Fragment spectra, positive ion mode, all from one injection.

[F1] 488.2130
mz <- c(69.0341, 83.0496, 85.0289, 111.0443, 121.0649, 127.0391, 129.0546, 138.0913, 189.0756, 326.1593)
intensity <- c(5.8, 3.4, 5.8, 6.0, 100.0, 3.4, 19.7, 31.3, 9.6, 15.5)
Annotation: C22H34NO11+; most likely C22H33NO11 as [M+H]+. No structure assigned. Elutes at 115 s.
Assigned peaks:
- 69.0341: C4H5O+
- 85.0289: C4H5O2+
- 111.0443: C6H7O2+
- 121.0649: C8H9O+
- 129.0546: C6H9O3+
- 138.0913: C8H12NO+
- 189.0756: C8H13O5+
- 326.1593: C16H24NO6+

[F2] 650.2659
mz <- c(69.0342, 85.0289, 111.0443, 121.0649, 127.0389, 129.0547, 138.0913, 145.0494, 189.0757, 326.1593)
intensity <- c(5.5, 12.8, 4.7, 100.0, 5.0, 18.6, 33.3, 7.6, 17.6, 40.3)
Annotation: The ion is C28H44NO16+. Elutes at 115 s.
Assigned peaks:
- 69.0342: C4H5O+
- 85.0289: C4H5O2+
- 111.0443: C6H7O2+
- 121.0649: C8H9O+
- 127.0389: C6H7O3+
- 129.0547: C6H9O3+
- 138.0913: C8H12NO+
- 145.0494: C6H9O4+
- 189.0757: C8H13O5+
- 326.1593: C16H24NO6+

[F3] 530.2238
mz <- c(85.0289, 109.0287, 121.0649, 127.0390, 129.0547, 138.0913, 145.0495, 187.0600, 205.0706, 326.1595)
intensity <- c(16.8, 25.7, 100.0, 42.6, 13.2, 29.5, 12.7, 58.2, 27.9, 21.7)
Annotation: C24H36NO12+; most likely C24H35NO12 as [M+H]+. No structure assigned. Elutes at 116 s.
Assigned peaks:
- 85.0289: C4H5O2+
- 109.0287: C6H5O2+
- 121.0649: C8H9O+
- 127.0390: C6H7O3+
- 129.0547: C6H9O3+
- 138.0913: C8H12NO+
- 145.0495: C6H9O4+
- 187.0600: C8H11O5+
- 205.0706: C8H13O6+
- 326.1595: C16H24NO6+

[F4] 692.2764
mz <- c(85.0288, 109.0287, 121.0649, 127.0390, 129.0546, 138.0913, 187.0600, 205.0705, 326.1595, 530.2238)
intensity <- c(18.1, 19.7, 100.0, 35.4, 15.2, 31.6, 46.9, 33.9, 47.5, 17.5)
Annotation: The ion is C30H46NO17+. Elutes at 116 s.
Assigned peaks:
- 85.0288: C4H5O2+
- 109.0287: C6H5O2+
- 121.0649: C8H9O+
- 127.0390: C6H7O3+
- 129.0546: C6H9O3+
- 138.0913: C8H12NO+
- 187.0600: C8H11O5+
- 205.0705: C8H13O6+
- 326.1595: C16H24NO6+
- 530.2238: C24H36NO12+

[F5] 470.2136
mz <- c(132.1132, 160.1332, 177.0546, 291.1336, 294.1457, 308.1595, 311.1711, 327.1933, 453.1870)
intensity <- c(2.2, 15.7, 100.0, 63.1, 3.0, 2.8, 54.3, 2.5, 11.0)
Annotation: The ion is C21H32N3O9+. Elutes at 116 s.
Assigned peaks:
- 160.1332: C8H18NO2+
- 177.0546: C10H9O3+
- 291.1336: C15H19N2O4+
- 311.1711: C13H27O8+
- 453.1870: C21H29N2O9+ loss of NH3
Ranked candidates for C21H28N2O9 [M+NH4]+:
- COc1cc(C=CC(=O)NC2CCCNC2=O)ccc1OC1OC(CO)C(O)C(O)C1O (in silico): 13%
- other: 87%

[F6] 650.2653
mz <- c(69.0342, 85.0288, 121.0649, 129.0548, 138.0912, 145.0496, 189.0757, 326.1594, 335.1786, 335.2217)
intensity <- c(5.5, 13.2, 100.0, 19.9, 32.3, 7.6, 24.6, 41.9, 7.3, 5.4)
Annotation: The ion is C28H44NO16+. Class: Organooxygen compounds. Elutes at 193 s.
Assigned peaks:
- 69.0342: C4H5O+
- 85.0288: C4H5O2+
- 121.0649: C8H9O+
- 129.0548: C6H9O3+
- 138.0912: C8H12NO+
- 145.0496: C6H9O4+
- 189.0757: C8H13O5+
- 326.1594: C16H24NO6+
- 335.1786: C26H23+
- 335.2217: C20H31O4+

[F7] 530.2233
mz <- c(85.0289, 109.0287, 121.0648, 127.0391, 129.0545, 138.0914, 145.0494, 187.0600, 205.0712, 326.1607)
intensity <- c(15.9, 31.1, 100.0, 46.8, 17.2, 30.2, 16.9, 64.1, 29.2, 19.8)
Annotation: C24H36NO12+; most likely C24H35NO12 as [M+H]+. No structure assigned. Elutes at 198 s.
Assigned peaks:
- 85.0289: C4H5O2+
- 109.0287: C6H5O2+
- 121.0648: C8H9O+
- 127.0391: C6H7O3+
- 129.0545: C6H9O3+
- 138.0914: C8H12NO+
- 145.0494: C6H9O4+
- 187.0600: C8H11O5+
- 205.0712: C8H13O6+
- 326.1607: C16H24NO6+

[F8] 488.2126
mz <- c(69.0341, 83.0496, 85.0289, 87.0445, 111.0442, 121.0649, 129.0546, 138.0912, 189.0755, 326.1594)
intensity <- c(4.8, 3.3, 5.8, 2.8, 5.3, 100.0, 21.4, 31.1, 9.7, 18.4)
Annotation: The ion is C22H34NO11+. Elutes at 201 s.
Assigned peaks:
- 69.0341: C4H5O+
- 85.0289: C4H5O2+
- 111.0442: C6H7O2+
- 121.0649: C8H9O+
- 129.0546: C6H9O3+
- 138.0912: C8H12NO+
- 189.0755: C8H13O5+
- 326.1594: C16H24NO6+

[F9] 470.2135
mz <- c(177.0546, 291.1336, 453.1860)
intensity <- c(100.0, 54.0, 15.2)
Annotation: The ion is C21H32N3O9+. Elutes at 204 s.
Assigned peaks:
- 177.0546: C10H9O3+
- 291.1336: C15H19N2O4+
- 453.1860: C21H29N2O9+ loss of NH3
Ranked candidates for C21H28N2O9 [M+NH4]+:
- COc1cc(C=CC(=O)NC2CCCNC2=O)ccc1OC1OC(CO)C(O)C(O)C1O (in silico): 13%
- other: 87%

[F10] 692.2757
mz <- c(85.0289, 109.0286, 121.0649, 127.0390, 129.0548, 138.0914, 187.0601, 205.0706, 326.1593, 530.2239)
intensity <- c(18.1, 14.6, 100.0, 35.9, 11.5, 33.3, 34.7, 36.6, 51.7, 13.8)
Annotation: The ion is C30H46NO17+. Elutes at 212 s.
Assigned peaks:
- 85.0289: C4H5O2+
- 109.0286: C6H5O2+
- 121.0649: C8H9O+
- 127.0390: C6H7O3+
- 129.0548: C6H9O3+
- 138.0914: C8H12NO+
- 187.0601: C8H11O5+
- 205.0706: C8H13O6+
- 326.1593: C16H24NO6+
- 530.2239: C24H36NO12+

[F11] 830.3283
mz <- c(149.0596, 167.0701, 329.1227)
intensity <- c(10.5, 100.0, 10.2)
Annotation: The ion is C34H56NO22+. Another ion of the same compound would help confirm this. Elutes at 221 s.
Assigned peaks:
- 149.0596: C9H9O2+
- 167.0701: C9H11O3+
- 329.1227: C15H21O8+

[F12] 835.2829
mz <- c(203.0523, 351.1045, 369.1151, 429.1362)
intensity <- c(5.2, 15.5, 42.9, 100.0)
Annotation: The ion is C34H52NaO22+. Class: Prenol lipids. Elutes at 222 s.
Assigned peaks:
- 203.0523: C6H12NaO6+
- 351.1045: C15H20NaO8+
- 369.1151: C15H22NaO9+
- 429.1362: C17H26NaO11+

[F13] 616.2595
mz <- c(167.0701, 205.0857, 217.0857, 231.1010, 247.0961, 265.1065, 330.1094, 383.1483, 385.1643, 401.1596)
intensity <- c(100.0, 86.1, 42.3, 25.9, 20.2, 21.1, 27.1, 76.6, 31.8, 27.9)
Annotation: C28H42NO14+; most likely C28H38O14 as [M+NH4]+. No structure assigned. Class: Lignan glycosides. Elutes at 230 s.
Assigned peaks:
- 167.0701: C9H11O3+
- 205.0857: C12H13O3+
- 217.0857: C13H13O3+
- 231.1010: C14H15O3+
- 247.0961: C14H15O4+
- 265.1065: C14H17O5+
- 330.1094: C18H18O6+•

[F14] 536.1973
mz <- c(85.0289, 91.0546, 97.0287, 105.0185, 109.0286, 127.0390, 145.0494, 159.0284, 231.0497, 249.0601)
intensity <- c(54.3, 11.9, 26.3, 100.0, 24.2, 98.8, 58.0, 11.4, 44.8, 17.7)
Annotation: C22H34NO14+; most likely C22H30O14 as [M+NH4]+. No structure assigned. Class: Organooxygen compounds. Elutes at 240 s.
Assigned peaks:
- 85.0289: C4H5O2+
- 91.0546: C7H7+
- 97.0287: C5H5O2+
- 105.0185: C3H5O4+
- 109.0286: C6H5O2+
- 127.0390: C6H7O3+
- 145.0494: C6H9O4+
- 159.0284: C6H7O5+
- 231.0497: C9H11O7+
- 249.0601: C9H13O8+

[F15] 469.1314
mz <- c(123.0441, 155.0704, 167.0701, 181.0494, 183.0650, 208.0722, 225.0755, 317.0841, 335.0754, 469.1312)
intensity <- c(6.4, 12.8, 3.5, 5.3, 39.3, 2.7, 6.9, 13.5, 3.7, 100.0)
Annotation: C19H26NaO12+; most likely C19H26O12 as [M+Na]+. No structure assigned. Elutes at 244 s.
Assigned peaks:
- 123.0441: C7H7O2+
- 155.0704: C8H11O3+
- 167.0701: C9H11O3+
- 181.0494: C9H9O4+
- 183.0650: C9H11O4+
- 225.0755: C11H13O5+
- 317.0841: C11H18NaO9+
- 469.1312: C19H26NaO12+ precursor

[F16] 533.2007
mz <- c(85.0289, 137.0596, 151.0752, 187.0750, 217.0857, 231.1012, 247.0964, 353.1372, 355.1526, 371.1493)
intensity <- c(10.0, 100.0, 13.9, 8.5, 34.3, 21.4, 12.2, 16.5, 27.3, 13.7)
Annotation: The ion is C27H33O11+. Elutes at 244 s.
Assigned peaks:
- 85.0289: C4H5O2+
- 137.0596: C8H9O2+
- 151.0752: C9H11O2+
- 187.0750: C12H11O2+
- 217.0857: C13H13O3+
- 231.1012: C14H15O3+
- 247.0964: C14H15O4+
- 353.1372: C21H21O5+
- 355.1526: C21H23O5+
- 371.1493: C21H23O6+

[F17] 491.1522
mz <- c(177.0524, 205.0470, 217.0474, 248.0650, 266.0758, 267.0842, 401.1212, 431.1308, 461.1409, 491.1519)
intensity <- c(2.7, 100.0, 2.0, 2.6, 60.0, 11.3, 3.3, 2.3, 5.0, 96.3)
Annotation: C22H28NaO11+; most likely C22H28O11 as [M+Na]+. No structure assigned. Elutes at 245 s.
Assigned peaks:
- 205.0470: C9H10NaO4+
- 266.0758: C11H15NaO6+•
- 267.0842: C11H16NaO6+
- 461.1409: C21H26NaO10+ loss of CH2O
- 491.1519: C22H28NaO11+ precursor
Ranked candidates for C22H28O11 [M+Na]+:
- COc1cc(C(=O)C(CO)Oc2c(OC)cc(C(O)C(O)CO)cc2OC)cc(OC)c1O (in silico): 19%
- other: 81%

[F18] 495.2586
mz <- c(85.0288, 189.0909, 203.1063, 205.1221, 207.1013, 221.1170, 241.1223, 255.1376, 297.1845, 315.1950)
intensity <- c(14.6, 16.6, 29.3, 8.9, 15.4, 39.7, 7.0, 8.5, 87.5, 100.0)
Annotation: The ion is C26H39O9+. Elutes at 246 s.
Assigned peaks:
- 85.0288: C4H5O2+
- 189.0909: C12H13O2+
- 203.1063: C13H15O2+
- 205.1221: C13H17O2+
- 207.1013: C12H15O3+
- 221.1170: C13H17O3+
- 241.1223: C16H17O2+
- 255.1376: C17H19O2+
- 297.1845: C20H25O2+
- 315.1950: C20H27O3+

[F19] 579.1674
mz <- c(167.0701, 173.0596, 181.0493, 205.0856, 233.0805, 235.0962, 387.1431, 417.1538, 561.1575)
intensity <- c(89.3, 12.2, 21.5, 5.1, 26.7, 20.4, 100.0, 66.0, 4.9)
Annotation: C25H32NaO14+; most likely C25H32O14 as [M+Na]+. No structure assigned. Elutes at 247 s.
Assigned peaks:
- 167.0701: C9H11O3+
- 173.0596: C11H9O2+
- 181.0493: C9H9O4+
- 205.0856: C12H13O3+
- 233.0805: C13H13O4+
- 235.0962: C13H15O4+
- 561.1575: C25H30NaO13+ loss of H2O

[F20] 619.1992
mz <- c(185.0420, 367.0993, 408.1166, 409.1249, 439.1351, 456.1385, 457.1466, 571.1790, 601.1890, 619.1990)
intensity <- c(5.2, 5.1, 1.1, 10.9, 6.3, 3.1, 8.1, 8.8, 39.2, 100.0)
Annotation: C28H36NaO14+; most likely C28H36O14 as [M+Na]+. No structure assigned. Elutes at 248 s.
Assigned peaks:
- 185.0420: C6H10NaO5+
- 367.0993: C15H20NaO9+
- 409.1249: C21H22NaO7+
- 439.1351: C22H24NaO8+
- 457.1466: C22H26NaO9+
- 571.1790: C27H32NaO12+ loss of CH4O2
- 601.1890: C28H34NaO13+ loss of H2O
- 619.1990: C28H36NaO14+ precursor
Ranked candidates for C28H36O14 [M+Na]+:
- COc1cc(C(=O)C2COC(c3cc(OC)c(OC4OC(CO)C(O)C(O)C4O)c(OC)c3)C2CO)cc(OC)c1O: 16%
- COc1cc(C2OCC(C(=O)c3c(OC)cc(OC4OC(CO)C(O)C(O)C4O)cc3OC)C2CO)cc(OC)c1O: 3%
- other: 81%

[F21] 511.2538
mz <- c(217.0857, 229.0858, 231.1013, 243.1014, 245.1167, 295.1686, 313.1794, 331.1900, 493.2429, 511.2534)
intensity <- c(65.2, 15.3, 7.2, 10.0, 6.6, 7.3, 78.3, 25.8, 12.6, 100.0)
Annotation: The ion is C26H39O10+. Class: Prenol lipids. Elutes at 252 s.
Assigned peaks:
- 217.0857: C13H13O3+
- 229.0858: C14H13O3+
- 231.1013: C14H15O3+
- 243.1014: C15H15O3+
- 245.1167: C15H17O3+
- 313.1794: C20H25O3+
- 331.1900: C20H27O4+
- 493.2429: C26H37O9+ loss of H2O
- 511.2534: C26H39O10+ precursor

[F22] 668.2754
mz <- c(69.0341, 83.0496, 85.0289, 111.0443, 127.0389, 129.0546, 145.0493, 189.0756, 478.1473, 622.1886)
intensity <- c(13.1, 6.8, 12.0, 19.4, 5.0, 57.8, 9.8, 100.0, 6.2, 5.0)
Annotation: C28H46NO17+; most likely C28H42O17 as [M+NH4]+. No structure assigned. Elutes at 253 s.
Assigned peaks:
- 69.0341: C4H5O+
- 83.0496: C5H7O+
- 85.0289: C4H5O2+
- 111.0443: C6H7O2+
- 127.0389: C6H7O3+
- 129.0546: C6H9O3+
- 145.0493: C6H9O4+
- 189.0756: C8H13O5+

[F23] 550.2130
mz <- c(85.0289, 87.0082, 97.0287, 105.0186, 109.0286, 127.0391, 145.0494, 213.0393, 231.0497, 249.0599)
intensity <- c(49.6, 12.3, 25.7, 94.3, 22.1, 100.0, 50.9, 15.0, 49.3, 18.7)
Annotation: C23H36NO14+; most likely C23H32O14 as [M+NH4]+. No structure assigned. Class: Organooxygen compounds. Elutes at 258 s.
Assigned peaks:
- 85.0289: C4H5O2+
- 87.0082: C3H3O3+
- 97.0287: C5H5O2+
- 105.0186: C3H5O4+
- 109.0286: C6H5O2+
- 127.0391: C6H7O3+
- 145.0494: C6H9O4+
- 213.0393: C9H9O6+
- 231.0497: C9H11O7+
- 249.0599: C9H13O8+

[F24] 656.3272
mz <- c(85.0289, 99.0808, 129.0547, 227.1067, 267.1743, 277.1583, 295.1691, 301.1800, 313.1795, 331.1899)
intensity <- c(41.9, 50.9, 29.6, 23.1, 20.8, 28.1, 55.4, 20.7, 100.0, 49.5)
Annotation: C32H50NO13+; most likely C32H46O13 as [M+NH4]+. No structure assigned. Class: Prenol lipids. Elutes at 259 s.
Assigned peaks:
- 85.0289: C4H5O2+
- 99.0808: C6H11O+
- 129.0547: C6H9O3+
- 227.1067: C15H15O2+
- 267.1743: C19H23O+
- 277.1583: C20H21O+
- 295.1691: C20H23O2+
- 301.1800: C19H25O3+
- 313.1795: C20H25O3+
- 331.1899: C20H27O4+

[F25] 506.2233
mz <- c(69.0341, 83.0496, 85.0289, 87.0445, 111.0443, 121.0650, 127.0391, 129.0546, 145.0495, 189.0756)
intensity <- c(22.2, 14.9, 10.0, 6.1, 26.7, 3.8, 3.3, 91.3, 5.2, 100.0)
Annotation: C22H36NO12+; most likely C22H32O12 as [M+NH4]+. No structure assigned. Elutes at 265 s.
Assigned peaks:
- 69.0341: C4H5O+
- 83.0496: C5H7O+
- 85.0289: C4H5O2+
- 87.0445: C4H7O2+
- 111.0443: C6H7O2+
- 129.0546: C6H9O3+
- 145.0495: C6H9O4+
- 189.0756: C8H13O5+

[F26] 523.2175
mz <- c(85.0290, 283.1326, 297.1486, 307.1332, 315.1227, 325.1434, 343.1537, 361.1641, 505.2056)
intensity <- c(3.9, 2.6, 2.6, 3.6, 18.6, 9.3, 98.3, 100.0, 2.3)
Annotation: The ion is C26H35O11+. Elutes at 267 s.
Assigned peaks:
- 315.1227: C18H19O5+
- 325.1434: C20H21O4+
- 343.1537: C20H23O5+
- 361.1641: C20H25O6+

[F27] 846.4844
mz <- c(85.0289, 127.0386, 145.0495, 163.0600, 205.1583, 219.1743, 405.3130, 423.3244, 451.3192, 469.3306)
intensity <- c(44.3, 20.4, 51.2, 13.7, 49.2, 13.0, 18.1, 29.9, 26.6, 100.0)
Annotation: C42H72NO16+; most likely C42H68O16 as [M+NH4]+. No structure assigned. Class: Prenol lipids. Elutes at 268 s.
Assigned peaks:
- 85.0289: C4H5O2+
- 127.0386: C6H7O3+
- 145.0495: C6H9O4+
- 163.0600: C6H11O5+
- 205.1583: C14H21O+
- 219.1743: C15H23O+
- 423.3244: C29H43O2+
- 451.3192: C30H43O3+
- 469.3306: C30H45O4+

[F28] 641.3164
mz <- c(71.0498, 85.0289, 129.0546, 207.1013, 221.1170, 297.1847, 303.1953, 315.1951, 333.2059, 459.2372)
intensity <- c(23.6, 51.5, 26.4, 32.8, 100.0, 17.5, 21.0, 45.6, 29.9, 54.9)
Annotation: The ion is C32H49O13+. Elutes at 271 s.
Assigned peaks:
- 71.0498: C4H7O+
- 85.0289: C4H5O2+
- 129.0546: C6H9O3+
- 207.1013: C12H15O3+
- 221.1170: C13H17O3+
- 297.1847: C20H25O2+
- 303.1953: C19H27O3+
- 315.1951: C20H27O3+
- 333.2059: C20H29O4+
- 459.2372: C26H35O7+

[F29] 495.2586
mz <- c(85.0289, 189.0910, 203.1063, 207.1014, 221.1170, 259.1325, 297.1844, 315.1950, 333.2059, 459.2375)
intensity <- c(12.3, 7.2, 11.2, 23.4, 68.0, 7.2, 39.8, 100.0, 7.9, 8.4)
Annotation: The ion is C26H39O9+. Elutes at 271 s.
Assigned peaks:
- 85.0289: C4H5O2+
- 189.0910: C12H13O2+
- 203.1063: C13H15O2+
- 207.1014: C12H15O3+
- 221.1170: C13H17O3+
- 259.1325: C16H19O3+
- 297.1844: C20H25O2+
- 315.1950: C20H27O3+
- 333.2059: C20H29O4+
- 459.2375: C26H35O7+ loss of 2 H2O

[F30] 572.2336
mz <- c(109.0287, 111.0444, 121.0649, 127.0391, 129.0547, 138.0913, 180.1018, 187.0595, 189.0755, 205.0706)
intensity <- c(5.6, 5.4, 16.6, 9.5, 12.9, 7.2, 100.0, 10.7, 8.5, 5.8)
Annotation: The ion is C26H38NO13+. Class: Organooxygen compounds. Elutes at 273 s.
Assigned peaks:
- 109.0287: C6H5O2+
- 111.0444: C6H7O2+
- 121.0649: C8H9O+
- 127.0391: C6H7O3+
- 129.0547: C6H9O3+
- 138.0913: C8H12NO+
- 180.1018: C10H14NO2+
- 187.0595: C8H11O5+
- 189.0755: C8H13O5+
- 205.0706: C8H13O6+

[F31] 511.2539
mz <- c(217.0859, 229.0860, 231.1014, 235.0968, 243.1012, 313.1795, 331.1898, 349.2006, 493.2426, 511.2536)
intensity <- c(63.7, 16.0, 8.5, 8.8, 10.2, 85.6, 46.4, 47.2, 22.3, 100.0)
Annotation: The ion is C26H39O10+. Elutes at 274 s.
Assigned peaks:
- 217.0859: C13H13O3+
- 229.0860: C14H13O3+
- 231.1014: C14H15O3+
- 235.0968: C13H15O4+
- 243.1012: C15H15O3+
- 313.1795: C20H25O3+
- 331.1898: C20H27O4+
- 349.2006: C20H29O5+
- 493.2426: C26H37O9+ loss of H2O
- 511.2536: C26H39O10+ precursor

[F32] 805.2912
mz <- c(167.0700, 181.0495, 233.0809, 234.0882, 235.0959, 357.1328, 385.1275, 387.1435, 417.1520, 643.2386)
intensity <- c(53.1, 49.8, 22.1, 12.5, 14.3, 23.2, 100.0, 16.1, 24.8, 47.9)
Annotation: The ion is C39H49O18+. Class: Lignan glycosides. Elutes at 274 s.
Assigned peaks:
- 167.0700: C9H11O3+
- 181.0495: C9H9O4+
- 233.0809: C13H13O4+
- 234.0882: C13H14O4+•
- 235.0959: C13H15O4+
- 357.1328: C20H21O6+
- 385.1275: C21H21O7+
- 387.1435: C21H23O7+
- 643.2386: C33H39O13+

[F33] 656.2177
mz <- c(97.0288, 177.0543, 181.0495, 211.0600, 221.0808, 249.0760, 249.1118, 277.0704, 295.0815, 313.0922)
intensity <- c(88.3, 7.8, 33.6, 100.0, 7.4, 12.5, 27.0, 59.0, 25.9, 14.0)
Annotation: C29H38NO16+; most likely C29H34O16 as [M+NH4]+. No structure assigned. Elutes at 275 s.
Assigned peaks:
- 97.0288: C5H5O2+
- 177.0543: C10H9O3+
- 181.0495: C9H9O4+
- 211.0600: C10H11O5+
- 221.0808: C12H13O4+
- 249.0760: C13H13O5+
- 249.1118: C14H17O4+
- 277.0704: C14H13O6+
- 295.0815: C14H15O7+
- 313.0922: C14H17O8+
Ranked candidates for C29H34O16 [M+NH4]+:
- COc1cc(C(=O)OCC2(O)COC(OC3C(Oc4ccc(C=CC(=O)O)cc4)OC(CO)C(O)C3O)C2O)cc(OC)c1O: 21%
- other: 79%

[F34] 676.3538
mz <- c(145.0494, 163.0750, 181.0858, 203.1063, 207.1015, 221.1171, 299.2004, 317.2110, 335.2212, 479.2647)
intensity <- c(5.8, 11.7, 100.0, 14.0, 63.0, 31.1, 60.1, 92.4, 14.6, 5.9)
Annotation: C32H54NO14+; most likely C32H50O14 as [M+NH4]+. No structure assigned. Class: Prenol lipids. Elutes at 275 s.
Assigned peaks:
- 145.0494: C6H9O4+
- 163.0750: C10H11O2+
- 181.0858: C10H13O3+
- 203.1063: C13H15O2+
- 207.1015: C12H15O3+
- 221.1171: C13H17O3+
- 299.2004: C20H27O2+
- 317.2110: C20H29O3+
- 335.2212: C20H31O4+
- 479.2647: C26H39O8+

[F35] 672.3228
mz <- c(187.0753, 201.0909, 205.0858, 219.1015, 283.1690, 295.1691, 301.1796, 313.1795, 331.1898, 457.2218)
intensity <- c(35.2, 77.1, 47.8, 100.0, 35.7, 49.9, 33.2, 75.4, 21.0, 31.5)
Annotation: C32H50NO14+; most likely C32H46O14 as [M+NH4]+. No structure assigned. Class: Prenol lipids. Elutes at 276 s.
Assigned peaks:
- 187.0753: C12H11O2+
- 201.0909: C13H13O2+
- 205.0858: C12H13O3+
- 219.1015: C13H15O3+
- 283.1690: C19H23O2+
- 295.1691: C20H23O2+
- 301.1796: C19H25O3+
- 313.1795: C20H25O3+
- 331.1898: C20H27O4+

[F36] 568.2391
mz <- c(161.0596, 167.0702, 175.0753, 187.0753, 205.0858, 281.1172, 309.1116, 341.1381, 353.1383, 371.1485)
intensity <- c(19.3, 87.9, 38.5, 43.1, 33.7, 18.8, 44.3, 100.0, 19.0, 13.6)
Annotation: C27H38NO12+; most likely C27H34O12 as [M+NH4]+. No structure assigned. Class: 2-arylbenzofuran flavonoids. Elutes at 277 s.
Assigned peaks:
- 161.0596: C10H9O2+
- 167.0702: C9H11O3+
- 175.0753: C11H11O2+
- 187.0753: C12H11O2+
- 205.0858: C12H13O3+
- 281.1172: C18H17O3+
- 309.1116: C19H17O4+
- 341.1381: C20H21O5+
- 371.1485: C21H23O6+
Ranked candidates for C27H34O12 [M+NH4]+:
- COc1cc(C2Oc3c(OC)cc(C=CCOC4OC(CO)C(O)C(O)C4O)cc3C2CO)cc(OC)c1O (in silico): 13%
- Scorzonoside, COc1cc(C2Oc3c(OC)cc(C=CCO)cc3C2CO)cc(OC)c1OC1OC(CO)C(O)C(O)C1O: 7%
- other: 80%

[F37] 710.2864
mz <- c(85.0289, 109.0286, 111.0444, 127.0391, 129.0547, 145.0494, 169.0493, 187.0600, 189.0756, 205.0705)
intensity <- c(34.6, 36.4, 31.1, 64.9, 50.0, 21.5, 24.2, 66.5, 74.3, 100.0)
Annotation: C30H48NO18+; most likely C30H44O18 as [M+NH4]+. No structure assigned. Elutes at 277 s.
Assigned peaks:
- 85.0289: C4H5O2+
- 109.0286: C6H5O2+
- 111.0444: C6H7O2+
- 127.0391: C6H7O3+
- 129.0547: C6H9O3+
- 145.0494: C6H9O4+
- 169.0493: C8H9O4+
- 187.0600: C8H11O5+
- 189.0756: C8H13O5+
- 205.0705: C8H13O6+

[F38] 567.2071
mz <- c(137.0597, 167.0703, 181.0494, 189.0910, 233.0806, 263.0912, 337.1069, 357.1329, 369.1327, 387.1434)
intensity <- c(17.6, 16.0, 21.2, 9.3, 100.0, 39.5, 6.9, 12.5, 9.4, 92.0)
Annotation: C27H35O13+; most likely C27H34O13 as [M+H]+. No structure assigned. Class: Lignan glycosides. Elutes at 278 s.
Assigned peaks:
- 137.0597: C8H9O2+
- 167.0703: C9H11O3+
- 181.0494: C9H9O4+
- 189.0910: C12H13O2+
- 233.0806: C13H13O4+
- 263.0912: C14H15O5+
- 357.1329: C20H21O6+
- 369.1327: C21H21O6+
- 387.1434: C21H23O7+
Ranked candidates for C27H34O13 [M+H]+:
- Fraxiresinol 1-O-glucoside, COc1cc(C2OCC3(OC4OC(CO)C(O)C(O)C4O)C(c4cc(OC)c(O)c(OC)c4)OCC23)ccc1O: 19%
- COc1cc(CC2C(=O)OCC2C(O)c2cc(OC)c(OC3OC(CO)C(O)C(O)C3O)c(OC)c2)ccc1O: 3%
- other: 78%

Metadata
Organism: Teucrium scorodonia
MS platform: Orbitrap Fusion
Sample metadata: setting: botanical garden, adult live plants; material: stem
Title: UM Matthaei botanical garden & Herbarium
